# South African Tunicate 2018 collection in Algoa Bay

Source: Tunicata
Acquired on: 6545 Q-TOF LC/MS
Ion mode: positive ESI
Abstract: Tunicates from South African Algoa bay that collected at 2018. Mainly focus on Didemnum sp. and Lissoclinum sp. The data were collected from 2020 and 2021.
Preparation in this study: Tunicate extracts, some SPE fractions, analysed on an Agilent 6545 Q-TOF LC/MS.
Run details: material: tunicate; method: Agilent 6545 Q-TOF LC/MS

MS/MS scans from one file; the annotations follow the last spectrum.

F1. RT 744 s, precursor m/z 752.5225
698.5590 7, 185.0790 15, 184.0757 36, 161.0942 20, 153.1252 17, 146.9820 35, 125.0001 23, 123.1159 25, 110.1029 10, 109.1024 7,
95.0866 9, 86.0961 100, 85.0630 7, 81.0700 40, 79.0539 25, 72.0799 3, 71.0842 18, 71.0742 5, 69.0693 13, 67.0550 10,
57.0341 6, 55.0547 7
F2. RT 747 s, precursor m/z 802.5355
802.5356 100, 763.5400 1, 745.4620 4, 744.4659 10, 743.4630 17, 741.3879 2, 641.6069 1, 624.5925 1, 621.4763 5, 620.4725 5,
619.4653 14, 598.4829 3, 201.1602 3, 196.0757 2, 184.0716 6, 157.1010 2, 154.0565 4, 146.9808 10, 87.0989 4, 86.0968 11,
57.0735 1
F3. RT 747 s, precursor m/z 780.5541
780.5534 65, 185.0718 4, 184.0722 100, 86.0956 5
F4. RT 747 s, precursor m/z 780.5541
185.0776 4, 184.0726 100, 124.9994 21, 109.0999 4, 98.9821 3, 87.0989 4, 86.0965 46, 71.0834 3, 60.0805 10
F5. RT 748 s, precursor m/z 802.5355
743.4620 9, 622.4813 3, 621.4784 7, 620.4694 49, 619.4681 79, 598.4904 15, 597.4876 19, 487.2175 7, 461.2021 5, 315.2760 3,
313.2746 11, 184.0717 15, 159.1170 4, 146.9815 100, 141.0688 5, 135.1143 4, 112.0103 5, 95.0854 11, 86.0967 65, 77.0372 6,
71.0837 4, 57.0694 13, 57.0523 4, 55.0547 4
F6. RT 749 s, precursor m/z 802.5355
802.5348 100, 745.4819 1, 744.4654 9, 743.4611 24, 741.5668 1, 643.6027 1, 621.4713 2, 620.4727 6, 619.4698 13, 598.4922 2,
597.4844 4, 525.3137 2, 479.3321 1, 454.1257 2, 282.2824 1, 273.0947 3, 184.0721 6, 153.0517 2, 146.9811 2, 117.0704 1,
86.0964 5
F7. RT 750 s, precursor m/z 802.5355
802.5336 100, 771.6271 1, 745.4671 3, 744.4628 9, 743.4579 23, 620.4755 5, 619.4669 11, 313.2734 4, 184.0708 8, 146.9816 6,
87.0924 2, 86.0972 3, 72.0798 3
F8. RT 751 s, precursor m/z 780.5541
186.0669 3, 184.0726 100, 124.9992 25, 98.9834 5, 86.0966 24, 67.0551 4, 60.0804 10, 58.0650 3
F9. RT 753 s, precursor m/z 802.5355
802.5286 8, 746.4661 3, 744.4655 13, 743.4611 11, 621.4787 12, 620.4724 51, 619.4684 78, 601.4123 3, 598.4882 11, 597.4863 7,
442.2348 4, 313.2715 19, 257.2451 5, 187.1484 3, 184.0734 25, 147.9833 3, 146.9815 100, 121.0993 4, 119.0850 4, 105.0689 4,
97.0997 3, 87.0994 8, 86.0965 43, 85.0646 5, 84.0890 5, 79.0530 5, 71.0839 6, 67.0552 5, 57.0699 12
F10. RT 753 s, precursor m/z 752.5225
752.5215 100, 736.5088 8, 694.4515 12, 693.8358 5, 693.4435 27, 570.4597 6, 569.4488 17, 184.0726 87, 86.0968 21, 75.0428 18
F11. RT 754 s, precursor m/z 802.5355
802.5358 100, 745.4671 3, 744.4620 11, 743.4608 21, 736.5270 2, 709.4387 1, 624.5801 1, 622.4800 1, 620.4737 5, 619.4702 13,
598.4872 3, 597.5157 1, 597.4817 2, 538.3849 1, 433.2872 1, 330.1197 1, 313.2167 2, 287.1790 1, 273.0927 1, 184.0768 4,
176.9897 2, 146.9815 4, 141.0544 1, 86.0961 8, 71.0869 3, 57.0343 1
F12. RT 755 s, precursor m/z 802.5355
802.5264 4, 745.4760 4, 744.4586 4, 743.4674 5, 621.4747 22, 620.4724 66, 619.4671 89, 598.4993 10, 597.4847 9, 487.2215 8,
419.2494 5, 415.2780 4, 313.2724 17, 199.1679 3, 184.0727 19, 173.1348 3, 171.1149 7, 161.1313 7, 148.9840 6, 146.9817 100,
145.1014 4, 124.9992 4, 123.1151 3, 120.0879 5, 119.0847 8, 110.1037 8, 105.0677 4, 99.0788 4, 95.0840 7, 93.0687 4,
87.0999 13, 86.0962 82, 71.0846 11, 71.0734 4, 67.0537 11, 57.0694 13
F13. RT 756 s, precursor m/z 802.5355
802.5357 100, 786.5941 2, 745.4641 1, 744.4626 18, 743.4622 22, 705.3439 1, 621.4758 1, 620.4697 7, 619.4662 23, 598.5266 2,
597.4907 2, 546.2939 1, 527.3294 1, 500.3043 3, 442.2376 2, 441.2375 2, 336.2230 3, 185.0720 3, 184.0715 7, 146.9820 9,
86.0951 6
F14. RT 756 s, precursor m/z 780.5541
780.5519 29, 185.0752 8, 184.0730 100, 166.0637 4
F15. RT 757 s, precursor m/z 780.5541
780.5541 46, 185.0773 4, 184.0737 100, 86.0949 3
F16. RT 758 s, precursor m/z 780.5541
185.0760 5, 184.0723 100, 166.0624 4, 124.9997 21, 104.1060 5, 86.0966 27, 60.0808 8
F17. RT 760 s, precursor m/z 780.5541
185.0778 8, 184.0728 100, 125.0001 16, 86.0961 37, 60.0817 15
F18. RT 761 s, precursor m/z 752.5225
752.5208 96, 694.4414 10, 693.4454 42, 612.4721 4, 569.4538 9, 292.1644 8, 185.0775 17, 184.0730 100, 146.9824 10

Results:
F1 (752.5225): [M+H-H2O]+ of PC 34:4;O, C42H76NO9P.
Peaks:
  125.0001 C2H6O4P+
  123.1159 C9H15+
  86.0961 C5H12N+
  81.0700 C6H9+
  79.0539 C6H7+
  69.0693 C5H9+
  57.0341 C3H5O+
  55.0547 C4H7+
F2 (802.5355): [M+Na]+ of PC 36:5, C44H78NO8P. Confidence 0.93.
Peaks:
  802.5356 precursor
  745.4620 C40H69NNaO8P+•
  744.4659 C41H70NaO8P+•
  743.4630 C41H69NaO8P+ (C3H9N lost)
  620.4725 C35H68NNaO4P+ (C9H10O4 lost)
  196.0757 C13H10NO+
  157.1010 C12H13+
  146.9808 C2H5NaO4P+
  86.0968 C5H12N+
F3 (780.5541): PC 36:5, C44H78NO8P, [M+H]+; phosphatidylcholine by its class-specific fragments. Sum composition; the individual chains are not resolved.
Peaks:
  780.5534 precursor
  86.0956 C5H12N+
F4 (780.5541): PC 36:5, C44H78NO8P, [M+H]+; phosphatidylcholine by its class-specific fragments.
Peaks:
  124.9994 C2H6O4P+
  86.0965 C5H12N+
  60.0805 C3H10N+
F5 (802.5355): Ion C44H78NNaO8P+, likely [M+Na]+ of C44H78NO8P; structure open. Likely class: Glycerophospholipids.
Peaks:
  743.4620 C41H69NaO8P+ (C3H9N lost)
  597.4876 C39H65O4+
  461.2021 C23H35NaO6P+
  146.9815 C2H5NaO4P+
  141.0688 C11H9+
  95.0854 C7H11+
  86.0967 C5H12N+
  57.0694 C4H9+
  55.0547 C4H7+
F6 (802.5355): Ion C44H78NNaO8P+, likely [M+Na]+ of C44H78NO8P; structure open. Likely class: Glycerophospholipids.
Peaks:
  802.5348 precursor
  743.4611 C41H69NaO8P+ (C3H9N lost)
  153.0517 C6H10NaO3+
  146.9811 C2H5NaO4P+
  117.0704 C9H9+
  86.0964 C5H12N+
F7 (802.5355): [M+Na]+ of PC 36:5, C44H78NO8P.
Peaks:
  802.5336 precursor
  743.4579 C41H69NaO8P+ (C3H9N lost)
  313.2734 C19H37O3+
  146.9816 C2H5NaO4P+
  72.0798 C4H10N+
F8 (780.5541): Level 3: PC 36:5 | C44H78NO8P | [M+H]+.
Peaks:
  124.9992 C2H6O4P+
  98.9834 H4O4P+
  86.0966 C5H12N+
  60.0804 C3H10N+
F9 (802.5355): Ion C44H78NNaO8P+, likely [M+Na]+ of C44H78NO8P; structure open. Likely class: Glycerophospholipids.
Peaks:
  802.5286 precursor
  744.4655 C41H70NaO8P+•
  743.4611 C41H69NaO8P+ (C3H9N lost)
  620.4724 C35H68NNaO4P+ (C9H10O4 lost)
  598.4882 C33H70NNaO4P+
  313.2715 C19H37O3+
  146.9815 C2H5NaO4P+
  119.0850 C9H11+
  86.0965 C5H12N+
  85.0646 C5H9O+
  79.0530 C6H7+
  57.0699 C4H9+
F10 (752.5225): Ion formula C40H76NNaO8P+; adduct and structure open. Likely class: Glycerophospholipids. Confidence 0.98.
Peaks:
  752.5215 precursor
  694.4515 C37H68NaO8P+•
  693.4435 C37H67NaO8P+ (C3H9N lost)
  86.0968 C5H12N+
F11 (802.5355): [M+Na]+ of PC 36:5, C44H78NO8P.
Peaks:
  802.5358 precursor
  743.4608 C41H69NaO8P+ (C3H9N lost)
  736.5270 C42H75NO7P+ (C2H3NaO lost)
  313.2167 C21H29O2+
  287.1790 C22H23+
  146.9815 C2H5NaO4P+
  86.0961 C5H12N+
  57.0343 C3H5O+
F12 (802.5355): Ion C44H78NNaO8P+, likely [M+Na]+ of C44H78NO8P; structure open.
Peaks:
  802.5264 precursor
  745.4760 C41H71NaO8P+ (C3H7N lost)
  620.4724 C35H68NNaO4P+ (C9H10O4 lost)
  487.2215 C25H37NaO6P+
  313.2724 C19H37O3+
  161.1313 C12H17+
  146.9817 C2H5NaO4P+
  145.1014 C11H13+
  119.0847 C9H11+
  93.0687 C7H9+
  86.0962 C5H12N+
  71.0846 C5H11+
  67.0537 C5H7+
  57.0694 C4H9+
F13 (802.5355): [M+Na]+ of PC 36:5, C44H78NO8P. Confidence 0.94.
Peaks:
  802.5357 precursor
  743.4622 C41H69NaO8P+ (C3H9N lost)
  546.2939 C28H46NNaO6P+
  146.9820 C2H5NaO4P+
  86.0951 C5H12N+
F14 (780.5541): phosphatidylcholine; PC 36:5; C44H78NO8P; [M+H]+.
F15 (780.5541): phosphatidylcholine; PC 36:5; C44H78NO8P; [M+H]+.
F16 (780.5541): phosphatidylcholine; PC 36:5; C44H78NO8P; [M+H]+.
Peaks:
  166.0624 C5H13NO3P+
  124.9997 C2H6O4P+
  104.1060 C5H14NO+
  86.0966 C5H12N+
  60.0808 C3H10N+
F17 (780.5541): Lipid: PC 36:5 (C44H78NO8P, [M+H]+).
Peaks:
  125.0001 C2H6O4P+
  86.0961 C5H12N+
F18 (752.5225): Ion formula C40H76NNaO8P+; adduct and structure open. Likely class: Glycerophospholipids. Confidence 0.98.
Peaks:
  752.5208 precursor
  694.4414 C36H66NNaO8P+ (C4H10 lost)
  693.4454 C37H67NaO8P+ (C3H9N lost)
  292.1644 C11H28NNaO4P+
